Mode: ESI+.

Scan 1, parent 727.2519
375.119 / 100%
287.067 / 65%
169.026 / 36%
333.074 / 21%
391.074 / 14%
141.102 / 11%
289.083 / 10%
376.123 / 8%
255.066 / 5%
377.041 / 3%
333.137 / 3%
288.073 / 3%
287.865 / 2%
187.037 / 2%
Unknown. Eluted at 7.5 min.

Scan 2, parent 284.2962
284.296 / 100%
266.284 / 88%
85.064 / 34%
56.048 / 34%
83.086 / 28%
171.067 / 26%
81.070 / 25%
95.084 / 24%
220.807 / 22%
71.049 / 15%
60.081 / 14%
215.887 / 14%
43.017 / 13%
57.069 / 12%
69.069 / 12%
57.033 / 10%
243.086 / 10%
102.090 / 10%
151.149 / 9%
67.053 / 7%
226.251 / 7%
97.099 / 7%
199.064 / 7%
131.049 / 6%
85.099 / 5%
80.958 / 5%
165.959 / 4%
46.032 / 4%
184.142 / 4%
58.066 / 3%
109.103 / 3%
C18H38NO+; most likely C18H37NO as [M+H]+. No structure assigned. Eluted at 7.4 min.
Fragment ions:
- 43.017 C2H3O+
- 57.033 C3H5O+
- 57.069 C4H9+
- 60.081 C3H10N+
- 67.053 C5H7+
- 69.069 C5H9+
- 71.049 C4H7O+
- 81.070 C6H9+
- 83.086 C6H11+
- 85.064 C5H9O+
- 95.084 C7H11+
- 102.090 C5H12NO+
- 226.251 C15H32N+ loss of C3H6O
- 266.284 C18H36N+ loss of H2O
- 284.296 C18H38NO+ precursor

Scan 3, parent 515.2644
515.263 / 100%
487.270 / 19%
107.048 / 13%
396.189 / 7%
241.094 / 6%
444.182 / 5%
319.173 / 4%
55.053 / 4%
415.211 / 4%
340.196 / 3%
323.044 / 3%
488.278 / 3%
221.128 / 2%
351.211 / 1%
No confident match or formula. Eluted at 7.4 min.

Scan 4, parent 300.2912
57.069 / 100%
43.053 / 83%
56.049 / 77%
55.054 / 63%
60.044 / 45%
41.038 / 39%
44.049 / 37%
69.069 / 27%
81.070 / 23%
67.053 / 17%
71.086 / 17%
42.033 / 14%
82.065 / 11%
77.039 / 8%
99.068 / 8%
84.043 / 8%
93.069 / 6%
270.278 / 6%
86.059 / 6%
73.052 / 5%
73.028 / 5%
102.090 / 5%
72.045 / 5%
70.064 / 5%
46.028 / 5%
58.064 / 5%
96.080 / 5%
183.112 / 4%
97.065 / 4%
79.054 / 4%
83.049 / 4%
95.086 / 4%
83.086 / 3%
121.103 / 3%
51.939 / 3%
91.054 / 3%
C18H38NO2+; most likely C18H37NO2 as [M+H]+. No structure assigned. Eluted at 7.0 min.
Fragment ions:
- 41.038 C3H5+
- 42.033 C2H4N+
- 43.053 C3H7+
- 44.049 C2H6N+
- 46.028 CH4NO+
- 55.054 C4H7+
- 56.049 C3H6N+
- 57.069 C4H9+
- 58.064 C3H8N+
- 60.044 C2H6NO+
- 67.053 C5H7+
- 69.069 C5H9+
- 70.064 C4H8N+
- 71.086 C5H11+
- 72.045 C3H6NO+
- 73.028 C3H5O2+
- 77.039 C6H5+
- 79.054 C6H7+
- 81.070 C6H9+
- 82.065 C5H8N+
- 83.049 C5H7O+
- 93.069 C7H9+
- 95.086 C7H11+
- 96.080 C6H10N+
- 97.065 C6H9O+
- 102.090 C5H12NO+
- 270.278 C17H36NO+ loss of CH2O

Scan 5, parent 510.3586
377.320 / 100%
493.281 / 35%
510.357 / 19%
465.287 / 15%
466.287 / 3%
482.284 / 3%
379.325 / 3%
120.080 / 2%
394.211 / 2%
Unknown. Eluted at 7.4 min.

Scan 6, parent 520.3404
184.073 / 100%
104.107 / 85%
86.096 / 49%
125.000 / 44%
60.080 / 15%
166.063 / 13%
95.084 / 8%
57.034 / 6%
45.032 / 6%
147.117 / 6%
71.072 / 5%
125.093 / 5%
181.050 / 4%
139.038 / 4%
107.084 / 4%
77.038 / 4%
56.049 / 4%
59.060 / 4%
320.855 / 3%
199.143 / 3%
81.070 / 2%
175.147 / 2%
[M+H]+ of LPC 18:2, C26H50NO7P (rule-based lipid annotation). Eluted at 7.0 min.
Fragment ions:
- 45.032 C2H5O+
- 57.034 C3H5O+
- 60.080 C3H10N+
- 77.038 C6H5+
- 86.096 C5H12N+
- 95.084 C7H11+
- 104.107 C5H14NO+
- 125.000 C2H6O4P+
- 139.038 C7H7O3+
- 147.117 C11H15+
- 166.063 C5H13NO3P+
- 181.050 C9H9O4+
- 184.073 C5H15NO4P+

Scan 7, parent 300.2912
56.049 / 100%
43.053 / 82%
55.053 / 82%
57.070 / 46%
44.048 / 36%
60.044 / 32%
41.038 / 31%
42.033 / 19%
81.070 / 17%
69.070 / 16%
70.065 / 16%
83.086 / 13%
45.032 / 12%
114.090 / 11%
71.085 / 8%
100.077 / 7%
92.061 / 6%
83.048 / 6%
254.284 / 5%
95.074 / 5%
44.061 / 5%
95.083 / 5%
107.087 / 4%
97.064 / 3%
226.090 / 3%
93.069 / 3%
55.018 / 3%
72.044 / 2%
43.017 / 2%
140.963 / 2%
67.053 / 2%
C18H38NO2+; most likely C18H37NO2 as [M+H]+. No structure assigned. Eluted at 7.1 min.
Fragment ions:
- 41.038 C3H5+
- 42.033 C2H4N+
- 43.053 C3H7+
- 55.053 C4H7+
- 56.049 C3H6N+
- 57.070 C4H9+
- 60.044 C2H6NO+
- 69.070 C5H9+
- 70.065 C4H8N+
- 71.085 C5H11+
- 81.070 C6H9+
- 83.048 C5H7O+
- 83.086 C6H11+
- 114.090 C6H12NO+
- 254.284 C17H36N+ loss of CH2O2

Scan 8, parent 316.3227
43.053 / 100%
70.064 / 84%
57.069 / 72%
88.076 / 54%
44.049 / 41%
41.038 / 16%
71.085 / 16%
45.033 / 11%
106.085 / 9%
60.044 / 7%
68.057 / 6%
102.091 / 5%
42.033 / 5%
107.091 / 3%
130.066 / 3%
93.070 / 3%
C19H42NO2+; most likely C19H41NO2 as [M+H]+. No structure assigned. Class: Organonitrogen compounds. Eluted at 6.9 min.
Structure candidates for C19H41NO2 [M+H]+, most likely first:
- 2-[2-hydroxyethyl(pentadecyl)amino]ethanol, CCCCCCCCCCCCCCCN(CCO)CCO: 0.44
- 2-[2-hydroxyethyl(13-methyltetradecyl)amino]ethanol, CC(C)CCCCCCCCCCCCN(CCO)CCO: 0.04
- none of these: 0.52
Fragment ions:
- 41.038 C3H5+
- 42.033 C2H4N+
- 43.053 C3H7+
- 44.049 C2H6N+
- 45.033 C2H5O+
- 57.069 C4H9+
- 60.044 C2H6NO+
- 70.064 C4H8N+
- 71.085 C5H11+
- 88.076 C4H10NO+
- 102.091 C5H12NO+
- 106.085 C4H12NO2+

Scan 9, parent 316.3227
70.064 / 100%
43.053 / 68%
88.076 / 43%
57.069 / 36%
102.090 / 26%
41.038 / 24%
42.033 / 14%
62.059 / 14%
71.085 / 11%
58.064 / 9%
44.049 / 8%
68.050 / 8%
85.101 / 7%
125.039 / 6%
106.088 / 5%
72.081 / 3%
Level 3: related to the [M+H]+ ion of 2,2'-(Tetradecylimino)diethanol, CCCCCCCCCCCCCCN(CCO)CCO, with +CH2 (+14.0157 Da). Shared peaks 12, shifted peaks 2. Ion C19H42NO2+, neutral C19H41NO2. Suggests one more CH2 (methylated form or homolog). Eluted at 7.0 min.
Fragment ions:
- 41.038 C3H5+
- 42.033 C2H4N+
- 43.053 C3H7+
- 44.049 C2H6N+
- 57.069 C4H9+
- 58.064 C3H8N+
- 62.059 C2H8NO+
- 68.050 C4H6N+
- 70.064 C4H8N+
- 71.085 C5H11+
- 72.081 C4H10N+
- 85.101 C6H13+
- 88.076 C4H10NO+
- 102.090 C5H12NO+

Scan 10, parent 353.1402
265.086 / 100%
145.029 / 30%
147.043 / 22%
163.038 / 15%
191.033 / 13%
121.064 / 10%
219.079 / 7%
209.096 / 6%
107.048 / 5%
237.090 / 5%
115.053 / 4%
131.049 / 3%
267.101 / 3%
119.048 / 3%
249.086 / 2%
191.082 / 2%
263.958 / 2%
C21H21O5+; most likely C21H20O5 as [M+H]+. No structure assigned. Eluted at 7.6 min.
Structure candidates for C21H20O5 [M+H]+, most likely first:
- Flavipesin A, CCCOC(=O)C1(Cc2ccccc2)OC(=O)C(O)=C1c1ccccc1: 0.11
- CC(C)OC(=O)C(Cc1ccccc1)c1c(O)c2ccccc2oc1=O: 0.07
- CC(C)OC(=O)C1(Cc2ccccc2)OC(=O)C(O)=C1c1ccccc1 (in silico): 0.04
- CC(C)OC(=O)C1(Cc2ccccc2)OC(=O)C(=Cc2ccccc2)O1 (in silico): 0.04
- none of these: 0.74
Fragment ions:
- 107.048 C7H7O+
- 121.064 C8H9O+
- 145.029 C9H5O2+
- 147.043 C9H7O2+
- 163.038 C9H7O3+
- 191.033 C10H7O4+
- 209.096 C15H13O+
- 219.079 C16H11O+
- 237.090 C16H13O2+
- 265.086 C17H13O3+ loss of C4H8O2

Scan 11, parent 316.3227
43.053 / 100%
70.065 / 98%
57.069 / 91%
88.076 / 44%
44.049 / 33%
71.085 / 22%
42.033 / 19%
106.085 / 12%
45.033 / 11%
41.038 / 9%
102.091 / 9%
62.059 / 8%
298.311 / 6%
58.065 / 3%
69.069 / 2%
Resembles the [M+H]+ spectrum of 2,2'-(Tetradecylimino)diethanol (CCCCCCCCCCCCCCN(CCO)CCO, m/z 302.3054); the precursor differs by +CH2. (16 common, 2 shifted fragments) Likely C19H41NO2, observed as [M+H]+. Probably one more CH2 (methylated form or homolog); the site is not known. Eluted at 6.9 min.
Fragment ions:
- 41.038 C3H5+
- 42.033 C2H4N+
- 43.053 C3H7+
- 44.049 C2H6N+
- 45.033 C2H5O+
- 57.069 C4H9+
- 58.065 C3H8N+
- 62.059 C2H8NO+
- 69.069 C5H9+
- 70.065 C4H8N+
- 71.085 C5H11+
- 88.076 C4H10NO+
- 102.091 C5H12NO+
- 106.085 C4H12NO2+

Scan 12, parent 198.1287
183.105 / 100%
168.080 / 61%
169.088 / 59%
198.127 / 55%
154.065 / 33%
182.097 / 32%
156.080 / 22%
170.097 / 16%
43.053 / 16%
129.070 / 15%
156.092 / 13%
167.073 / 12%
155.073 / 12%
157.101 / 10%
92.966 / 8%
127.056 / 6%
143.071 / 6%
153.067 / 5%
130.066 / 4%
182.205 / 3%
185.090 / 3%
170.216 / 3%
Ion formula C14H16N+; adduct and structure open. Eluted at 7.1 min.
Fragment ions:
- 43.053 C3H7+
- 129.070 C10H9+ loss of C4H7N
- 154.065 C11H8N+ loss of C3H8
- 155.073 C11H9N+•
- 156.080 C11H10N+ loss of C3H6
- 157.101 C12H13+ loss of C2H3N
- 168.080 C12H10N+ loss of C2H6
- 169.088 C12H11N+•
- 182.097 C13H12N+ loss of CH4
- 183.105 C13H13N+•
- 198.127 C14H16N+ precursor

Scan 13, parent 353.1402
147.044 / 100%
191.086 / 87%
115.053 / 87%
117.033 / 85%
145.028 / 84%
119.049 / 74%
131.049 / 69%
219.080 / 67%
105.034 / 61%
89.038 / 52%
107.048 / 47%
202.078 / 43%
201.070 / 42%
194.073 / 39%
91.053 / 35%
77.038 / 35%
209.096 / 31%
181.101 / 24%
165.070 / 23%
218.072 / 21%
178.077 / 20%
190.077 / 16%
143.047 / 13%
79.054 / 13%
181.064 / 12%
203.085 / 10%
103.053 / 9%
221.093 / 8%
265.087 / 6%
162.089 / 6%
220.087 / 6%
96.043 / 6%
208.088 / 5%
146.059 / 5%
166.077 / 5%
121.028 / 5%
C21H21O5+; most likely C21H20O5 as [M+H]+. No structure assigned. Eluted at 7.5 min.
Fragment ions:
- 77.038 C6H5+
- 79.054 C6H7+
- 89.038 C7H5+
- 91.053 C7H7+
- 103.053 C8H7+
- 105.034 C7H5O+
- 107.048 C7H7O+
- 115.053 C9H7+
- 117.033 C8H5O+
- 119.049 C8H7O+
- 121.028 C7H5O2+
- 131.049 C9H7O+
- 145.028 C9H5O2+
- 147.044 C9H7O2+
- 165.070 C13H9+
- 178.077 C14H10+•
- 181.064 C13H9O+
- 181.101 C14H13+
- 190.077 C15H10+•
- 191.086 C15H11+
- 194.073 C14H10O+•
- 201.070 C16H9+
- 202.078 C16H10+•
- 203.085 C16H11+
- 209.096 C15H13O+
- 218.072 C16H10O+•
- 219.080 C16H11O+

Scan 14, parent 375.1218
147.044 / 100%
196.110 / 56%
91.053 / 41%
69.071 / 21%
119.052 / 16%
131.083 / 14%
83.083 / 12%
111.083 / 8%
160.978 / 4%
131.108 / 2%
C21H20NaO5+; most likely C21H20O5 as [M+Na]+. No structure assigned. This ion alone may not settle the call. Eluted at 7.5 min.
Fragment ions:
- 91.053 C7H7+
- 147.044 C9H7O2+

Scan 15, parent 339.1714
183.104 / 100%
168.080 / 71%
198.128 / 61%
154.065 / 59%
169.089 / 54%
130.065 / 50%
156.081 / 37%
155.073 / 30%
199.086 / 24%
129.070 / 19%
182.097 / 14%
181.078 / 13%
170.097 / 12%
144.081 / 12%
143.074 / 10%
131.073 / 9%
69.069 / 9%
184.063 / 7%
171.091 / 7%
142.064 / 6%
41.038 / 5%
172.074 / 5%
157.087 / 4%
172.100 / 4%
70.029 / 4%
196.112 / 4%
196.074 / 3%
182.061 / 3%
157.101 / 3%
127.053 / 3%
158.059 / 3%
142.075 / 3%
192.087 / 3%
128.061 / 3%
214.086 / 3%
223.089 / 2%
C20H23N2O3+; most likely C20H22N2O3 as [M+H]+. No structure assigned. Eluted at 7.1 min.
Structure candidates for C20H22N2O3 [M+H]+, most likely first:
- CC(=O)C1=C(O)C(Cc2c[nH]c3cccc(CC=C(C)C)c23)N=C1O: 0.30
- CC(O)=C1C(=O)C2C3C4CNc5cccc(c54)CC3C(C)(C)N2C1=O: 0.15
- CC(=O)C1=C(O)C2c3c[nH]c4cccc(c34)CC2C(C)(C)N(C)C1=O: 0.06
- none of these: 0.49
Fragment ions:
- 41.038 C3H5+
- 69.069 C5H9+
- 70.029 C3H4NO+
- 129.070 C10H9+
- 130.065 C9H8N+
- 142.064 C10H8N+
- 144.081 C10H10N+
- 154.065 C11H8N+
- 155.073 C11H9N+•
- 168.080 C12H10N+
- 169.089 C12H11N+•
- 172.074 C11H10NO+
- 183.104 C13H13N+•
- 198.128 C14H16N+
- 199.086 C12H11N2O+

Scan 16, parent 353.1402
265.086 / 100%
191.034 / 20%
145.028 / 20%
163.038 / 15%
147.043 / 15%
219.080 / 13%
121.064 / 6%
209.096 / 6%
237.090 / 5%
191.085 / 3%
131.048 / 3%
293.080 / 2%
C21H21O5+; most likely C21H20O5 as [M+H]+. No structure assigned. Eluted at 7.5 min.
Structure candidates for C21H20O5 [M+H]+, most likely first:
- Flavipesin A, CCCOC(=O)C1(Cc2ccccc2)OC(=O)C(O)=C1c1ccccc1: 0.11
- CC(C)OC(=O)C(Cc1ccccc1)c1c(O)c2ccccc2oc1=O: 0.07
- CC(C)OC(=O)C1(Cc2ccccc2)OC(=O)C(O)=C1c1ccccc1 (in silico): 0.04
- CC(C)OC(=O)C1(Cc2ccccc2)OC(=O)C(=Cc2ccccc2)O1 (in silico): 0.04
- none of these: 0.74
Fragment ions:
- 121.064 C8H9O+
- 145.028 C9H5O2+
- 147.043 C9H7O2+
- 163.038 C9H7O3+
- 191.034 C10H7O4+
- 209.096 C15H13O+
- 219.080 C16H11O+
- 237.090 C16H13O2+
- 265.086 C17H13O3+ loss of C4H8O2

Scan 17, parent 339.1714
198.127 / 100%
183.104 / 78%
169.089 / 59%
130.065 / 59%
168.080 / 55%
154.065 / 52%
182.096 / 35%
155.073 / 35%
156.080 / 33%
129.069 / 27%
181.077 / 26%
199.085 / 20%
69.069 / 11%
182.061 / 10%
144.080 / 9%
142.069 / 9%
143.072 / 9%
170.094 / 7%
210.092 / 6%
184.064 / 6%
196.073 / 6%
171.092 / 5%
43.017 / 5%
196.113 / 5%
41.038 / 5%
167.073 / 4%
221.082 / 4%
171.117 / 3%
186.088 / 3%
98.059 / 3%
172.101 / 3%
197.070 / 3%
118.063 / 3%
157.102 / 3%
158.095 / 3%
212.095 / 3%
C20H23N2O3+; most likely C20H22N2O3 as [M+H]+. No structure assigned. Eluted at 7.1 min.
Structure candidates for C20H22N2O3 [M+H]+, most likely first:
- CC(=O)C1=C(O)C(Cc2c[nH]c3cccc(CC=C(C)C)c23)N=C1O: 0.30
- CC(O)=C1C(=O)C2C3C4CNc5cccc(c54)CC3C(C)(C)N2C1=O: 0.15
- CC(=O)C1=C(O)C2c3c[nH]c4cccc(c34)CC2C(C)(C)N(C)C1=O: 0.06
- none of these: 0.49
Fragment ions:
- 41.038 C3H5+
- 43.017 C2H3O+
- 69.069 C5H9+
- 129.069 C10H9+
- 130.065 C9H8N+
- 144.080 C10H10N+
- 154.065 C11H8N+
- 155.073 C11H9N+•
- 156.080 C11H10N+
- 168.080 C12H10N+
- 169.089 C12H11N+•
- 182.096 C13H12N+
- 183.104 C13H13N+•
- 196.113 C14H14N+
- 198.127 C14H16N+
- 199.085 C12H11N2O+

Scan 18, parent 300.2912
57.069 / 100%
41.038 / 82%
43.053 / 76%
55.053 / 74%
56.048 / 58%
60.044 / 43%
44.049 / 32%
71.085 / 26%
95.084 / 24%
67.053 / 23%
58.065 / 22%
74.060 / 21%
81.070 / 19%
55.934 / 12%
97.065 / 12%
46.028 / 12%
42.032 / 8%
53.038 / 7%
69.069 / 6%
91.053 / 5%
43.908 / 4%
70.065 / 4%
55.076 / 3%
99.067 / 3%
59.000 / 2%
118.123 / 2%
C18H38NO2+; most likely C18H37NO2 as [M+H]+. No structure assigned. Eluted at 7.1 min.
Fragment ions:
- 41.038 C3H5+
- 43.053 C3H7+
- 44.049 C2H6N+
- 46.028 CH4NO+
- 53.038 C4H5+
- 55.053 C4H7+
- 56.048 C3H6N+
- 57.069 C4H9+
- 58.065 C3H8N+
- 60.044 C2H6NO+
- 67.053 C5H7+
- 69.069 C5H9+
- 71.085 C5H11+
- 74.060 C3H8NO+
- 81.070 C6H9+
- 91.053 C7H7+
- 97.065 C6H9O+

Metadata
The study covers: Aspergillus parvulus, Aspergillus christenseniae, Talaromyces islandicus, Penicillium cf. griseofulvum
MS platform: 6545 Q-TOF LC/MS
Study design: Screening of filamentous fungi for production of quinones (toluquinone, terreic acid, anthraquinones) on several agar and liquid media. Extracts of colonies, agar or supernatant were analysed by UHPLC-DAD-QTOF MS to see which strains and media yield the quinones.
Project: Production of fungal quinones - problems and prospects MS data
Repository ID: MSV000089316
